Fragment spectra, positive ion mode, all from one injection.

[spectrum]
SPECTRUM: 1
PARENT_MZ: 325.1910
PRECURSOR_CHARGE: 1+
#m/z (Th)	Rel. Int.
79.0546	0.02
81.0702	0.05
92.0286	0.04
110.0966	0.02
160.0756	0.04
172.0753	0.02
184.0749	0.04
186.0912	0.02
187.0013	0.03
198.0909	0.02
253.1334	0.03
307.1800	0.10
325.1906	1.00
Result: [M+H]+, C20H24N2O2, C=CC1CN2CCC1CC2C(O)c1ccnc2ccc(OC)cc12, Quinidine [level 2]. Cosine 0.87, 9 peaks.
Fragment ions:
- 79.0546: C6H7+
- 81.0702: C6H9+
- 160.0756: C10H10NO+
- 172.0753: C11H10NO+
- 184.0749: C12H10NO+
- 186.0912: C12H12NO+
- 198.0909: C13H12NO+
- 253.1334: C16H17N2O+ (C4H8O lost)
- 307.1800: C20H23N2O+ (H2O lost)
- 325.1906: C20H25N2O2+ precursor

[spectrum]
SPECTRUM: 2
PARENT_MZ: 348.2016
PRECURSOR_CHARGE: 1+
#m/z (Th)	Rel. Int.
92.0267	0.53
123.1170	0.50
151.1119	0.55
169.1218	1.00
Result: Ion C16H30NO7+, likely [M+NH4]+ of C16H26O7; structure open.
Chance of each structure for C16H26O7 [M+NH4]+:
- Picrocrocin, CC1=C(C=O)C(C)(C)CC(OC2OC(CO)C(O)C(O)C2O)C1: 41%
- Schizonepetoside A, CC(=COC1OC(CO)C(O)C(O)C1O)C1CCC(C)CC1=O: 15%
- 6-Hydroxyfenchone glucoside, CC1(C)C(=O)C2(C)CC1CC2OC1OC(CO)C(O)C(O)C1O: 5%
- none of these: 39%
Fragment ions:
- 123.1170: C9H15+
- 151.1119: C10H15O+
- 169.1218: C10H17O2+

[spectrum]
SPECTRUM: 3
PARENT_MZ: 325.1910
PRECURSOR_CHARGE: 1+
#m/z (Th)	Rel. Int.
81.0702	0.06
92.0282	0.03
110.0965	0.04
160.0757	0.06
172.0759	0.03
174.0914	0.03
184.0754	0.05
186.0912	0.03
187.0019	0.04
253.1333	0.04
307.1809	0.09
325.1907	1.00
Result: Formula C20H24N2O2, ion [M+H]+. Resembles Quinidine (C=CC1CN2CCC1CC2C(O)c1ccnc2ccc(OC)cc12) but not peak for peak; possibly an isomer. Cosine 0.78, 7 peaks.
Fragment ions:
- 81.0702: C6H9+
- 160.0757: C10H10NO+
- 172.0759: C11H10NO+
- 184.0754: C12H10NO+
- 186.0912: C12H12NO+
- 253.1333: C16H17N2O+ (C4H8O lost)
- 307.1809: C20H23N2O+ (H2O lost)
- 325.1907: C20H25N2O2+ precursor

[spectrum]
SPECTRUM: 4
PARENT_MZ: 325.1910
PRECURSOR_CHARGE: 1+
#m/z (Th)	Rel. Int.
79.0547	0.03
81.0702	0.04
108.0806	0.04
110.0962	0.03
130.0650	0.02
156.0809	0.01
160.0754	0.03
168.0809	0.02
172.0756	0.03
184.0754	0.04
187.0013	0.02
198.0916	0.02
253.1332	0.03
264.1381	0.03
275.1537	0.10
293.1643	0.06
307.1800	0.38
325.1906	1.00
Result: Formula C20H24N2O2, ion [M+H]+. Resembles Quinidine (C=CC1CN2CCC1CC2C(O)c1ccnc2ccc(OC)cc12) but not peak for peak; possibly an isomer. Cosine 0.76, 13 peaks.
Fragment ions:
- 79.0547: C6H7+
- 81.0702: C6H9+
- 110.0962: C7H12N+
- 160.0754: C10H10NO+
- 172.0756: C11H10NO+
- 184.0754: C12H10NO+
- 198.0916: C13H12NO+
- 253.1332: C16H17N2O+ (C4H8O lost)
- 264.1381: C18H18NO+ (C2H7NO lost)
- 307.1800: C20H23N2O+ (H2O lost)
- 325.1906: C20H25N2O2+ precursor

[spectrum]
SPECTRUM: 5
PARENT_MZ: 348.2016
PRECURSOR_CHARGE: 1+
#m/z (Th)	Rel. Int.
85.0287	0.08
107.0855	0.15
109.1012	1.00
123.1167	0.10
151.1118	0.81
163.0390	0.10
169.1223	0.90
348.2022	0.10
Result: The ion is C16H30NO7+.
Fragment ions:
- 85.0287: C4H5O2+
- 107.0855: C8H11+
- 109.1012: C8H13+
- 123.1167: C9H15+
- 151.1118: C10H15O+
- 163.0390: C9H7O3+
- 169.1223: C10H17O2+
- 348.2022: C16H30NO7+ precursor

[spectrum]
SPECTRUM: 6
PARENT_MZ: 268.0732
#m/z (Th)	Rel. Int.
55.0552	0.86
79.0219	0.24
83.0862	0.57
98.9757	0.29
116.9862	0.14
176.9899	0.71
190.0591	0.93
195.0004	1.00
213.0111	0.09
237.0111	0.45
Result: Not annotated.

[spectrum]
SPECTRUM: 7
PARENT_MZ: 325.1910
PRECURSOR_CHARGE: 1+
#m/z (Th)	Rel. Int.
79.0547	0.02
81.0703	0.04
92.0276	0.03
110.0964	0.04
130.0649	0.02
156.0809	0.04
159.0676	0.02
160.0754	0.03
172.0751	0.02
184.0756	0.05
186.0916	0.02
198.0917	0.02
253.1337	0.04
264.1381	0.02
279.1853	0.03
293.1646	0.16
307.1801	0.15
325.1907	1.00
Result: The ion is C20H25N2O2+.
Fragment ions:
- 79.0547: C6H7+
- 81.0703: C6H9+
- 110.0964: C7H12N+
- 130.0649: C9H8N+
- 156.0809: C11H10N+
- 159.0676: C10H9NO+•
- 160.0754: C10H10NO+
- 172.0751: C11H10NO+
- 184.0756: C12H10NO+
- 186.0916: C12H12NO+
- 198.0917: C13H12NO+
- 253.1337: C16H17N2O+ (C4H8O lost)
- 264.1381: C18H18NO+ (C2H7NO lost)
- 279.1853: C19H23N2+ (CH2O2 lost)
- 293.1646: C19H21N2O+ (CH4O lost)
- 307.1801: C20H23N2O+ (H2O lost)
- 325.1907: C20H25N2O2+ precursor

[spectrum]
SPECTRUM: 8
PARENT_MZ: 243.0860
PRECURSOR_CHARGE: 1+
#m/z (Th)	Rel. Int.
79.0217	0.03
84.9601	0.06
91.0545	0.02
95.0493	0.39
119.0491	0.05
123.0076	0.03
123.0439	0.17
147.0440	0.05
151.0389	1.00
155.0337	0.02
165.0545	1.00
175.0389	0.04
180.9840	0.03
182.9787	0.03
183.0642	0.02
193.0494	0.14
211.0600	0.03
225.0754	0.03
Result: The ion is C11H15O6+.
Fragment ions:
- 95.0493: C6H7O+
- 119.0491: C8H7O+
- 123.0439: C7H7O2+
- 147.0440: C9H7O2+ (C2H8O4 lost)
- 151.0389: C8H7O3+ (C3H8O3 lost)
- 165.0545: C9H9O3+ (C2H6O3 lost)
- 193.0494: C10H9O4+ (CH6O2 lost)

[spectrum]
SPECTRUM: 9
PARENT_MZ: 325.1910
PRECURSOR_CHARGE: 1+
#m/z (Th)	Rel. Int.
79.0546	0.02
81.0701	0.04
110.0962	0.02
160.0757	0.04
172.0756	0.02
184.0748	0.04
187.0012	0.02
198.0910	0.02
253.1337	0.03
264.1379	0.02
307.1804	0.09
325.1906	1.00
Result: Quinidine, C20H24N2O2, [M+H]+, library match (level 2). SMILES C=CC1CN2CCC1CC2C(O)c1ccnc2ccc(OC)cc12 Isomers are not excluded. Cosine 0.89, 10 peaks.
Fragment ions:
- 79.0546: C6H7+
- 81.0701: C6H9+
- 110.0962: C7H12N+
- 160.0757: C10H10NO+
- 172.0756: C11H10NO+
- 184.0748: C12H10NO+
- 198.0910: C13H12NO+
- 253.1337: C16H17N2O+ (C4H8O lost)
- 264.1379: C18H18NO+ (C2H7NO lost)
- 307.1804: C20H23N2O+ (H2O lost)
- 325.1906: C20H25N2O2+ precursor

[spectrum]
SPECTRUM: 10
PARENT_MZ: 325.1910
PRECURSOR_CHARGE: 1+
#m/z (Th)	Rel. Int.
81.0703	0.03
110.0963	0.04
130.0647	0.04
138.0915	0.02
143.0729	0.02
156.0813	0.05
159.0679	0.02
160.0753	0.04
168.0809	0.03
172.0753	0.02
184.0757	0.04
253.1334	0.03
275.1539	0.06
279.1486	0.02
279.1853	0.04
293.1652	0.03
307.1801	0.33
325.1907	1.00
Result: [M+H]+ of C20H24N2O2. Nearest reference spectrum Quinidine, c1cc(OC)cc2c(C(O)C3CC4CCN3CC4C=C)ccnc12; the fit is partial, so an isomer is as likely. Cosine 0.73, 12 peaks.
Fragment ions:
- 81.0703: C6H9+
- 110.0963: C7H12N+
- 160.0753: C10H10NO+
- 172.0753: C11H10NO+
- 184.0757: C12H10NO+
- 253.1334: C16H17N2O+ (C4H8O lost)
- 279.1486: C18H19N2O+ (C2H6O lost)
- 307.1801: C20H23N2O+ (H2O lost)
- 325.1907: C20H25N2O2+ precursor

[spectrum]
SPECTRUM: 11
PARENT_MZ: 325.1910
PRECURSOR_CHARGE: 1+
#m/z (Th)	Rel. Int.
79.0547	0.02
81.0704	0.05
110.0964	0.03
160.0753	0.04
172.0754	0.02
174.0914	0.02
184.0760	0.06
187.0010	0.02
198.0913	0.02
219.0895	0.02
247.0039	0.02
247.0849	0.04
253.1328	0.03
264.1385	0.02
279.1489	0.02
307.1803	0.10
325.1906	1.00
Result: C20H24N2O2, [M+H]+: Quinidine or an isomer (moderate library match). C=CC1CN2CCC1CC2C(O)c1ccnc2ccc(OC)cc12. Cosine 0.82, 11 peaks.
Fragment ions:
- 79.0547: C6H7+
- 81.0704: C6H9+
- 110.0964: C7H12N+
- 160.0753: C10H10NO+
- 172.0754: C11H10NO+
- 184.0760: C12H10NO+
- 198.0913: C13H12NO+
- 253.1328: C16H17N2O+ (C4H8O lost)
- 264.1385: C18H18NO+ (C2H7NO lost)
- 279.1489: C18H19N2O+ (C2H6O lost)
- 307.1803: C20H23N2O+ (H2O lost)
- 325.1906: C20H25N2O2+ precursor

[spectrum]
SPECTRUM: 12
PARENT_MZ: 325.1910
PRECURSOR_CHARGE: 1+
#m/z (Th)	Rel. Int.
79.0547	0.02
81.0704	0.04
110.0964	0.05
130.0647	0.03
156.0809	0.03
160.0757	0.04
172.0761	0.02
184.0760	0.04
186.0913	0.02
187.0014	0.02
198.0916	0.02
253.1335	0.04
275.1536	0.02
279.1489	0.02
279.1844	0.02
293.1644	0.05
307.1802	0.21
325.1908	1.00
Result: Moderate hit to Quinidine, C=CC1CN2CCC1CC2C(O)c1ccnc2ccc(OC)cc12; C20H24N2O2 as [M+H]+. The formula is firmer than the structure. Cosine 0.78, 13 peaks.
Fragment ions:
- 79.0547: C6H7+
- 81.0704: C6H9+
- 110.0964: C7H12N+
- 160.0757: C10H10NO+
- 172.0761: C11H10NO+
- 184.0760: C12H10NO+
- 186.0913: C12H12NO+
- 198.0916: C13H12NO+
- 253.1335: C16H17N2O+ (C4H8O lost)
- 279.1489: C18H19N2O+ (C2H6O lost)
- 307.1802: C20H23N2O+ (H2O lost)
- 325.1908: C20H25N2O2+ precursor

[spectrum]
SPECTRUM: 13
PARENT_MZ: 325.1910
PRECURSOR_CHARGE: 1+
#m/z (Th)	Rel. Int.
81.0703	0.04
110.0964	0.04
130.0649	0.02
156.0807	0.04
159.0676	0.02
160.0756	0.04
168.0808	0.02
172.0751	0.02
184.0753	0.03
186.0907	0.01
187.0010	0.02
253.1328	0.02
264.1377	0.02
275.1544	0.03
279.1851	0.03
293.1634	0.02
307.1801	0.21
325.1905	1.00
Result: [M+H]+ of C20H24N2O2. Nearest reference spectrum Quinidine, C=CC1CN2CCC1CC2C(O)c1ccnc2ccc(OC)cc12; the fit is partial, so an isomer is as likely. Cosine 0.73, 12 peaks.
Fragment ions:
- 81.0703: C6H9+
- 110.0964: C7H12N+
- 160.0756: C10H10NO+
- 172.0751: C11H10NO+
- 184.0753: C12H10NO+
- 186.0907: C12H12NO+
- 253.1328: C16H17N2O+ (C4H8O lost)
- 264.1377: C18H18NO+ (C2H7NO lost)
- 307.1801: C20H23N2O+ (H2O lost)
- 325.1905: C20H25N2O2+ precursor

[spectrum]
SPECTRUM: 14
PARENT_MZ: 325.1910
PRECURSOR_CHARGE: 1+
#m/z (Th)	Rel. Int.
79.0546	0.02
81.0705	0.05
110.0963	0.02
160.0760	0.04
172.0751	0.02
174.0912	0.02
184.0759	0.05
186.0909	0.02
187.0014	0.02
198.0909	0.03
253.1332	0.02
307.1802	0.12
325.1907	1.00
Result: [M+H]+ of Quinidine (C20H24N2O2); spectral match. C=CC1CN2CCC1CC2C(O)c1ccnc2ccc(OC)cc12. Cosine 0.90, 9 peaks.
Fragment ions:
- 79.0546: C6H7+
- 81.0705: C6H9+
- 160.0760: C10H10NO+
- 172.0751: C11H10NO+
- 184.0759: C12H10NO+
- 186.0909: C12H12NO+
- 198.0909: C13H12NO+
- 253.1332: C16H17N2O+ (C4H8O lost)
- 307.1802: C20H23N2O+ (H2O lost)
- 325.1907: C20H25N2O2+ precursor

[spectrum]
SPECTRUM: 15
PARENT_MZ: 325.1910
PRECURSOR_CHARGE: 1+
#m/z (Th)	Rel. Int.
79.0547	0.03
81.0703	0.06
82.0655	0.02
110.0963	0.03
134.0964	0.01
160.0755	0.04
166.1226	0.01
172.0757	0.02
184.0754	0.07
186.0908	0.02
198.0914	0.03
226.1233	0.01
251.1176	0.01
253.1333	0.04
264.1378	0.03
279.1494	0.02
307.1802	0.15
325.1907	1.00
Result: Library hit: Quinidine; C20H24N2O2; [M+H]+; C=CC1CN2CCC1CC2C(O)c1ccnc2ccc(OC)cc12. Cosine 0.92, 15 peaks.
Fragment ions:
- 79.0547: C6H7+
- 81.0703: C6H9+
- 110.0963: C7H12N+
- 134.0964: C9H12N+
- 160.0755: C10H10NO+
- 166.1226: C10H16NO+
- 172.0757: C11H10NO+
- 184.0754: C12H10NO+
- 186.0908: C12H12NO+
- 198.0914: C13H12NO+
- 251.1176: C16H15N2O+ (C4H10O lost)
- 253.1333: C16H17N2O+ (C4H8O lost)
- 264.1378: C18H18NO+ (C2H7NO lost)
- 279.1494: C18H19N2O+ (C2H6O lost)
- 307.1802: C20H23N2O+ (H2O lost)
- 325.1907: C20H25N2O2+ precursor

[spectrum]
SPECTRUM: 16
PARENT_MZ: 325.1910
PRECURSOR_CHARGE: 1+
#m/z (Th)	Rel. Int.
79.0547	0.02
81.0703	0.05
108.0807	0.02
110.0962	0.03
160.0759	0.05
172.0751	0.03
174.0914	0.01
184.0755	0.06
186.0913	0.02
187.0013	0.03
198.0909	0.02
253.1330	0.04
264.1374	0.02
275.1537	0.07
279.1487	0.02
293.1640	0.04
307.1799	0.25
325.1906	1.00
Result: Level 2: Quinidine | C20H24N2O2 | [M+H]+ | C=CC1CN2CCC1CC2C(O)c1ccnc2ccc(OC)cc12. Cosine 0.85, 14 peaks.
Fragment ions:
- 79.0547: C6H7+
- 81.0703: C6H9+
- 110.0962: C7H12N+
- 160.0759: C10H10NO+
- 172.0751: C11H10NO+
- 184.0755: C12H10NO+
- 186.0913: C12H12NO+
- 198.0909: C13H12NO+
- 253.1330: C16H17N2O+ (C4H8O lost)
- 264.1374: C18H18NO+ (C2H7NO lost)
- 279.1487: C18H19N2O+ (C2H6O lost)
- 307.1799: C20H23N2O+ (H2O lost)
- 325.1906: C20H25N2O2+ precursor

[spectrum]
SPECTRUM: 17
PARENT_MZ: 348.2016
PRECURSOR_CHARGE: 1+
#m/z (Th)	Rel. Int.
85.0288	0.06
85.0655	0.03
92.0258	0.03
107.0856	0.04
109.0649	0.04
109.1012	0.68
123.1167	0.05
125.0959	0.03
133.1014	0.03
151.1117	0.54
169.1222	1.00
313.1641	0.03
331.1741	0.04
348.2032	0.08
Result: The ion is C16H30NO7+.
Fragment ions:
- 85.0288: C4H5O2+
- 109.0649: C7H9O+
- 109.1012: C8H13+
- 123.1167: C9H15+
- 151.1117: C10H15O+
- 169.1222: C10H17O2+
- 331.1741: C16H27O7+ (NH3 lost)
- 348.2032: C16H30NO7+ precursor

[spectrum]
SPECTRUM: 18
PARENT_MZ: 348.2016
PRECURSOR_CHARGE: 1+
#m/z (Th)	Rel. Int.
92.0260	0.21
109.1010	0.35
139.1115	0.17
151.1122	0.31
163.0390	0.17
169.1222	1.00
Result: The ion is C16H30NO7+.
Fragment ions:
- 92.0260: C6H4O+•
- 109.1010: C8H13+
- 139.1115: C9H15O+
- 151.1122: C10H15O+
- 163.0390: C9H7O3+
- 169.1222: C10H17O2+

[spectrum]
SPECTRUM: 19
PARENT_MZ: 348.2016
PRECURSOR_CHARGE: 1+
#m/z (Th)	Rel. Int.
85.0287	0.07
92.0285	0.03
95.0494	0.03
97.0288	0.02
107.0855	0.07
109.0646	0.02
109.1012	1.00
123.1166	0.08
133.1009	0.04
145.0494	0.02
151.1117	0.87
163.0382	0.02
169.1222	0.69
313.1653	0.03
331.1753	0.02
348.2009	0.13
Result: The ion is C16H30NO7+.
Fragment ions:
- 85.0287: C4H5O2+
- 107.0855: C8H11+
- 109.1012: C8H13+
- 123.1166: C9H15+
- 151.1117: C10H15O+
- 169.1222: C10H17O2+
- 348.2009: C16H30NO7+ precursor

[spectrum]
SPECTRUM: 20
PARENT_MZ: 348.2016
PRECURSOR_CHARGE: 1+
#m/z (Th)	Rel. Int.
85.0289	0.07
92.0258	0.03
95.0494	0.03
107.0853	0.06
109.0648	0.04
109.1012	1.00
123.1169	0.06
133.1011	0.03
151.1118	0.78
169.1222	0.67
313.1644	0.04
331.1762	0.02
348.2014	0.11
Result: The ion is C16H30NO7+.
Fragment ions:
- 85.0289: C4H5O2+
- 107.0853: C8H11+
- 109.0648: C7H9O+
- 109.1012: C8H13+
- 123.1169: C9H15+
- 151.1118: C10H15O+
- 169.1222: C10H17O2+
- 348.2014: C16H30NO7+ precursor
